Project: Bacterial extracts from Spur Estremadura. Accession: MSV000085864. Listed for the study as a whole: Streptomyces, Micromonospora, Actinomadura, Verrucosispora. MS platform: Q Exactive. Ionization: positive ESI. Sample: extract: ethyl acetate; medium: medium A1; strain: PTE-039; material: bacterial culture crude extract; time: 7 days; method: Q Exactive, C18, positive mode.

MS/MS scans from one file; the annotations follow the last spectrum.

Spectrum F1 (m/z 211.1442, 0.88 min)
dominant (above 50% of base peak)	211.1440 [C11H19N2O2+ precursor]
major (20-50%)	152.0704 [C8H10NO2+ (loss of C3H9N)]
minor (5-20%)	81.0452 [C4H5N2+ (loss of C7H14O2)]; 86.0969 [C5H12N+ (loss of C6H7NO2)]; 97.0287 [C5H5O2+ (loss of C6H14N2)]; 111.0443 [C6H7O2+ (loss of C5H12N2)]; 122.0714; 138.1277 [C9H16N+ (loss of C2H3NO2)]; 139.0977; 165.1134; 166.0722; 183.1492 [C10H19N2O+ (loss of CO)]
trace (below 5%)	80.9483; 84.0576; 98.0604 [C5H8NO+ (loss of C6H11NO)]; 114.0917 [C6H12NO+ (loss of C5H7NO)]; 134.0599 [C8H8NO+ (loss of C3H11NO)]; 140.0705 [C7H10NO2+ (loss of C4H9N)]; 140.0819; 140.1068 [C8H14NO+ (loss of C3H5NO)]; 147.0474; 154.0737; 155.1538 [C9H19N2+ (loss of C2O2)]; 161.0262; 179.0371; 193.0544; 193.0979; 194.1178 [C11H16NO2+ (loss of NH3)]
Spectrum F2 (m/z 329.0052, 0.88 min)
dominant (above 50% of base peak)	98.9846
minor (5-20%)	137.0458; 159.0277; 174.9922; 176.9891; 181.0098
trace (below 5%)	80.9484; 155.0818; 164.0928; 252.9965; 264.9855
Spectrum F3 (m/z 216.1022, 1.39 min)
dominant (above 50% of base peak)	107.0494 [C7H7O+ (loss of C6H7NO)]; 110.0603 [C6H8NO+ (loss of C7H6O)]
major (20-50%)	158.0600 [C10H8NO+ (loss of C3H6O)]; 198.0659
minor (5-20%)	96.0448 [C5H6NO+ (loss of C8H8O)]; 121.0649 [C8H9O+ (loss of C5H5NO)]; 216.1014 [C13H14NO2+ precursor]
trace (below 5%)	81.0340; 130.0651 [C9H8N+ (loss of C4H6O2)]
Spectrum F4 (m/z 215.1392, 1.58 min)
dominant (above 50% of base peak)	169.1335 [C9H17N2O+ (loss of CH2O2)]
major (20-50%)	86.0969 [C5H12N+ (loss of C5H7NO3)]; 141.1021 [C7H13N2O+ (loss of C3H6O2)]; 151.0864 [C8H11N2O+ (loss of C2H8O2)]; 152.0705 [C8H10NO2+ (loss of C2H9NO)]; 197.1283 [C10H17N2O2+ (loss of H2O)]; 215.1387 [C10H19N2O3+ precursor]
minor (5-20%)	85.0401 [C3H5N2O+ (loss of C7H14O2)]; 86.0605 [C4H8NO+ (loss of C6H11NO2)]; 101.0714 [C4H9N2O+ (loss of C6H10O2)]; 107.0495 [C7H7O+ (loss of C3H12N2O2)]; 109.0762 [C6H9N2+ (loss of C4H10O3)]; 110.0604 [C6H8NO+ (loss of C4H11NO2)]; 113.0709 [C5H9N2O+ (loss of C5H10O2)]; 121.0761 [C7H9N2+ (loss of C3H10O3)]; 126.1278 [C8H16N+ (loss of C2H3NO3)]; 141.0658 [C6H9N2O2+ (loss of C4H10O)]; 141.1386 [C8H17N2+ (loss of C2H2O3)]; 144.0477; 187.1231; 187.1440 [C9H19N2O2+ (loss of CO)]
trace (below 5%)	83.0498; 85.0764; 111.0441 [C6H7O2+ (loss of C4H12N2O)]; 113.1075; 152.1065; 170.1172; 174.0528
Spectrum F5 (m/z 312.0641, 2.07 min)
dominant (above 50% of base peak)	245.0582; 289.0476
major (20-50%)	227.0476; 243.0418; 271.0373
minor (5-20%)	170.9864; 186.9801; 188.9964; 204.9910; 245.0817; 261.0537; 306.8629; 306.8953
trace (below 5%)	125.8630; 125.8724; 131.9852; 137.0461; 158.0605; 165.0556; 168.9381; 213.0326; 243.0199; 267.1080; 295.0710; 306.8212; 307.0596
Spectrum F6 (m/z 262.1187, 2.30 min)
dominant (above 50% of base peak)	203.0814 [C11H11N2O2+ (loss of C2H5NO)]; 245.0919 [C13H13N2O3+ (loss of NH3)]
major (20-50%)	175.0865 [C10H11N2O+ (loss of C3H5NO2)]
minor (5-20%)	90.9771; 91.0547 [C7H7+ (loss of C6H9N3O3)]; 130.0651 [C9H8N+ (loss of C4H8N2O3)]; 157.0762 [C10H9N2+ (loss of C3H7NO3)]
trace (below 5%)	147.0915; 158.0600 [C10H8NO+ (loss of C3H8N2O2)]; 262.1205 [C13H16N3O3+ precursor]
Spectrum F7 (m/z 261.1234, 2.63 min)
dominant (above 50% of base peak)	136.0756 [C8H10NO+ (loss of C6H7NO2)]; 261.1231 [C14H17N2O3+ precursor]
major (20-50%)	107.0494 [C7H7O+ (loss of C7H10N2O2)]
minor (5-20%)	120.0809; 147.0439 [C9H7O2+ (loss of C5H10N2O)]; 154.0735 [C7H10N2O2+•]; 155.0813 [C7H11N2O2+ (loss of C7H6O)]; 233.1282 [C13H17N2O2+ (loss of CO)]
trace (below 5%)	86.0605; 91.0547; 98.0604 [C5H8NO+ (loss of C9H9NO2)]; 113.0712 [C5H9N2O+ (loss of C9H8O2)]; 119.0494 [C8H7O+ (loss of C6H10N2O2)]; 164.0702; 188.1068 [C12H14NO+ (loss of C2H3NO2)]; 194.9407; 197.1285; 215.1181
Spectrum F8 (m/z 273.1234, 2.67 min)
dominant (above 50% of base peak)	273.1232 [C15H17N2O3+ precursor]
major (20-50%)	195.0917 [C13H11N2+ (loss of C2H6O3)]; 255.1126 [C15H15N2O2+ (loss of H2O)]
minor (5-20%)	237.1023 [C15H13N2O+ (loss of 2 H2O)]
trace (below 5%)	100.1121; 121.0648; 128.0903; 137.0456; 145.0761 [C9H9N2+ (loss of C6H8O3)]; 153.1022; 163.8785; 164.8931; 181.0751; 182.0839; 207.0916 [C14H11N2+ (loss of CH6O3)]; 209.1070 [C14H13N2+ (loss of CH2O2 + H2O)]; 211.0881; 225.1026 [C14H13N2O+ (loss of CH4O2)]; 228.1784; 258.1017
Spectrum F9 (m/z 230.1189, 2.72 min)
dominant (above 50% of base peak)	107.0495 [C7H7O+ (loss of C7H9NO)]
major (20-50%)	124.0759 [C7H10NO+ (loss of C7H6O)]
minor (5-20%)	212.0896; 212.1074 [C14H14NO+ (loss of H2O)]; 230.1180 [C14H16NO2+ precursor]
trace (below 5%)	136.0757 [C8H10NO+ (loss of C6H6O)]; 158.0600 [C10H8NO+ (loss of C4H8O)]
Spectrum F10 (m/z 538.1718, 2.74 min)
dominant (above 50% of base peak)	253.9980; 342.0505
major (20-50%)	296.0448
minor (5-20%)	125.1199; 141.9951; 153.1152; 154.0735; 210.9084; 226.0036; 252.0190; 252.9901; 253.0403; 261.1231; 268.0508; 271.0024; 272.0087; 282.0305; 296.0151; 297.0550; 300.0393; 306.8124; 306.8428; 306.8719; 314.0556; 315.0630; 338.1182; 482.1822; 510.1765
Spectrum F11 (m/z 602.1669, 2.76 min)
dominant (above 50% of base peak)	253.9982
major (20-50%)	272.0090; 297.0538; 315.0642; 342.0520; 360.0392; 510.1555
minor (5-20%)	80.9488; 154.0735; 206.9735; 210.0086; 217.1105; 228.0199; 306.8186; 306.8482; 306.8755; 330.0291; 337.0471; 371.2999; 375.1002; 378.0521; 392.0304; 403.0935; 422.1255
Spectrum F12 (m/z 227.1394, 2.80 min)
dominant (above 50% of base peak)	86.0969 [C5H12N+ (loss of C6H7NO3)]; 227.1390 [C11H19N2O3+ precursor]
minor (5-20%)	86.0605 [C4H8NO+ (loss of C7H11NO2)]; 114.0551 [C5H8NO2+ (loss of C6H11NO)]; 153.1385 [C9H17N2+ (loss of C2H2O3)]; 181.1334 [C10H17N2O+ (loss of CH2O2)]; 199.1439 [C10H19N2O2+ (loss of CO)]
trace (below 5%)	90.9771; 113.0711 [C5H9N2O+ (loss of C6H10O2)]; 114.0915 [C6H12NO+ (loss of C5H7NO2)]; 136.1120 [C9H14N+ (loss of C2H5NO3)]; 209.1286 [C11H17N2O2+ (loss of H2O)]
Spectrum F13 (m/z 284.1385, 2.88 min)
dominant (above 50% of base peak)	249.1021 [C16H13N2O+ (loss of H2O + NH3)]; 267.1125 [C16H15N2O2+ (loss of NH3)]; 284.1391 [C16H18N3O2+ precursor]
major (20-50%)	237.1021 [C15H13N2O+ (loss of CH5NO)]
minor (5-20%)	164.0930; 221.1070 [C15H13N2+ (loss of CH5NO2)]; 223.1228 [C15H15N2+ (loss of CH3NO2)]; 266.1285 [C16H16N3O+ (loss of H2O)]
trace (below 5%)	130.0651
Spectrum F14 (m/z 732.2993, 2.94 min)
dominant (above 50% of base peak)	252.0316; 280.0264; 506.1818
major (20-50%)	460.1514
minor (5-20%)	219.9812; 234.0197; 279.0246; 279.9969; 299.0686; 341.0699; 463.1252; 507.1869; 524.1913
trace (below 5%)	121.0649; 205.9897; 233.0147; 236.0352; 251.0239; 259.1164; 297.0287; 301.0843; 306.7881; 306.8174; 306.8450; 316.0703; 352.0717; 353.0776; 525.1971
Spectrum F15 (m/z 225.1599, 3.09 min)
dominant (above 50% of base peak)	121.0649 [C8H9O+ (loss of C4H12N2O)]; 180.1018 [C10H14NO2+ (loss of C2H7N)]
major (20-50%)	138.0913 [C8H12NO+ (loss of C4H9NO)]
minor (5-20%)	207.0914
Spectrum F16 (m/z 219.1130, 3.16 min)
dominant (above 50% of base peak)	120.0810 [C8H10N+ (loss of C4H5NO2)]
major (20-50%)	219.1129 [C12H15N2O2+ precursor]
minor (5-20%)	146.0964 [C10H12N+ (loss of C2H3NO2)]; 159.0916 [C10H11N2+ (loss of C2H4O2)]; 160.0756 [C10H10NO+ (loss of C2H5NO)]; 174.0913 [C11H12NO+ (loss of CH3NO)]; 191.1178 [C11H15N2O+ (loss of CO)]
trace (below 5%)	91.0547; 128.0580; 177.1022; 201.1027
Spectrum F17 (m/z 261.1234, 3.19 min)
dominant (above 50% of base peak)	120.0809 [C8H10N+ (loss of C6H7NO3)]; 261.1227 [C14H17N2O3+ precursor]
major (20-50%)	86.0605 [C4H8NO+ (loss of C10H9NO2)]; 165.0908; 215.1176 [C13H15N2O+ (loss of CH2O2)]
minor (5-20%)	114.0551 [C5H8NO2+ (loss of C9H9NO)]; 170.0962 [C12H12N+ (loss of C2H5NO3)]; 187.1228 [C12H15N2+ (loss of C2H2O3)]; 233.1282
trace (below 5%)	150.0674; 160.1119 [C11H14N+ (loss of C3H3NO3)]; 170.0685; 243.1122
Spectrum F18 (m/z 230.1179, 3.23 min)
dominant (above 50% of base peak)	107.0494 [C7H7O+ (loss of C7H9NO)]
major (20-50%)	124.0758 [C7H10NO+ (loss of C7H6O)]
minor (5-20%)	162.0773; 230.1181 [C14H16NO2+ precursor]
trace (below 5%)	81.0340; 153.0909
Spectrum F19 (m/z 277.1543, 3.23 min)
dominant (above 50% of base peak)	136.0757 [C8H10NO+ (loss of C7H11NO2)]
major (20-50%)	86.0969 [C5H12N+ (loss of C10H9NO3)]; 107.0495 [C7H7O+ (loss of C8H14N2O2)]; 277.1545 [C15H21N2O3+ precursor]
minor (5-20%)	86.0605; 87.0446; 171.1126 [C8H15N2O2+ (loss of C7H6O)]; 172.0968; 193.0971; 204.1381 [C13H18NO+ (loss of C2H3NO2)]; 232.1336 [C14H18NO2+ (loss of CH3NO)]; 249.1598 [C14H21N2O2+ (loss of CO)]
trace (below 5%)	91.0544 [C7H7+ (loss of C8H14N2O3)]; 114.0916 [C6H12NO+ (loss of C9H9NO2)]; 119.0494 [C8H7O+ (loss of C7H14N2O2)]; 121.0649 [C8H9O+ (loss of C7H12N2O2)]; 147.0917; 175.0865; 259.1089
Spectrum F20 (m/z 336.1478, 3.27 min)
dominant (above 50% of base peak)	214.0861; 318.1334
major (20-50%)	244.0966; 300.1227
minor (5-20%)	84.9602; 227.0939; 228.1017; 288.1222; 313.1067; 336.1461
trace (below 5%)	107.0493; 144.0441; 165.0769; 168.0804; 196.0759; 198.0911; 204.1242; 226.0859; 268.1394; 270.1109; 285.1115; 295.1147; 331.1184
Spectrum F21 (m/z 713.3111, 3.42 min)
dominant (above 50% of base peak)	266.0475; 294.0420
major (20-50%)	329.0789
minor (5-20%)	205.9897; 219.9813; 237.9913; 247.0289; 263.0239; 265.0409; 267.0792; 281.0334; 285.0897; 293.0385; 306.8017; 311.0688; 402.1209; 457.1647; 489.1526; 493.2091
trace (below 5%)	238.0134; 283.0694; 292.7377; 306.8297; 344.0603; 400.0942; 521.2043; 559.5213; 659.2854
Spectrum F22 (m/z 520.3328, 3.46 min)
dominant (above 50% of base peak)	89.0602 [C4H9O2+]; 133.0860 [C6H13O3+]
major (20-50%)	177.1121 [C8H17O4+]
minor (5-20%)	87.0446 [C4H7O2+]; 503.3057 [C22H47O12+ (loss of NH3)]
trace (below 5%)	131.0704 [C6H11O3+]; 175.0961 [C8H15O4+]; 221.1388 [C10H21O5+]; 283.1752

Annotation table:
F1 (211.1442): Ion C11H19N2O2+, likely [M+H]+ of C11H18N2O2; structure open. Likely class: Carboxylic acids and derivatives.
Candidates for C11H18N2O2 [M+H]+, with the chance of each: Cyclo(proline-leucine), CC(C)CC1NC(=O)C2CCCN2C1=O (0.35) | not listed (0.65)
F2 (329.0052): Not annotated.
F3 (216.1022): Ion C13H14NO2+, likely [M+H]+ of C13H13NO2; structure open.
F4 (215.1392): Ion C10H19N2O3+, likely [M+H]+ of C10H18N2O3; structure open.
Candidates for C10H18N2O3 [M+H]+, with the chance of each: CC(C)CC1NC(=O)C(C(C)O)NC1=O (0.17) | 3-butan-2-yl-6-(1-hydroxyethyl)piperazine-2,5-dione, CCC(C)C1NC(=O)C(C(C)O)NC1=O (in silico) (0.05) | not listed (0.78)
F5 (312.0641): Unassigned.
F6 (262.1187): The ion is C13H16N3O3+.
F7 (261.1234): Formula C14H16N2O3, ion [M+H]+. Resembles cyclo(tyrosyl-prolyl) (O=C1C(Cc2ccc(O)cc2)N=C(O)C2CCCN12) but not peak for peak; possibly an isomer. Compound class: Organic acids and derivatives / Carboxylic acids and derivatives.
F8 (273.1234): Ion C15H17N2O3+, likely [M+H]+ of C15H16N2O3; structure open. Likely class: Harmala alkaloids.
Candidates for C15H16N2O3 [M+H]+, with the chance of each: 4-(9H-Pyrido[3,4-b]indol-1-yl)-1,2,4-butanetriol, OCC(O)CC(O)c1nccc2c1[nH]c1ccccc12 (0.37) | not listed (0.63)
F9 (230.1189): The ion is C14H16NO2+.
F10 (538.1718): Unassigned.
F11 (602.1669): Unassigned.
F12 (227.1394): The ion is C11H19N2O3+.
F13 (284.1385): Ion C16H18N3O2+, likely [M+H]+ of C16H17N3O2; structure open.
F14 (732.2993): No confident match or formula.
F15 (225.1599): The ion is C12H21N2O2+. Likely class: Phenols.
F16 (219.1130): Ion C12H15N2O2+, likely [M+H]+ of C12H14N2O2; structure open. Likely class: Carboxylic acids and derivatives.
Candidates for C12H14N2O2 [M+H]+, with the chance of each: Cyclo(L-Phe-Ala), CC1NC(=O)C(Cc2ccccc2)NC1=O (0.31) | not listed (0.69)
F17 (261.1234): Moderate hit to cyclo(-L-Phe-D-6-Hyp), c1cccc(CC2NC(=O)C3(O)CCCN3C2=O)c1; C14H16N2O3 as [M+H]+. The formula is firmer than the structure.
F18 (230.1179): Ion formula probably C14H16NO2+.
F19 (277.1543): Tentative: Cyclo(Tyr-Leu) (C15H20N2O3, [M+H]+), c1cc(O)ccc1CC1NC(=O)C(CC(C)C)NC1=O, or a close isomer. Compound class: Organic acids and derivatives / Carboxylic acids and derivatives.
F20 (336.1478): Unassigned.
F21 (713.3111): Unassigned.
F22 (520.3328): undecaethylene glycol, C22H46O12, [M+NH4]+, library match (level 2). SMILES O(CCOCCOCCOCCOCCO)CCOCCOCCOCCOCCOCCO. (Organic oxygen compounds > Organooxygen compounds)
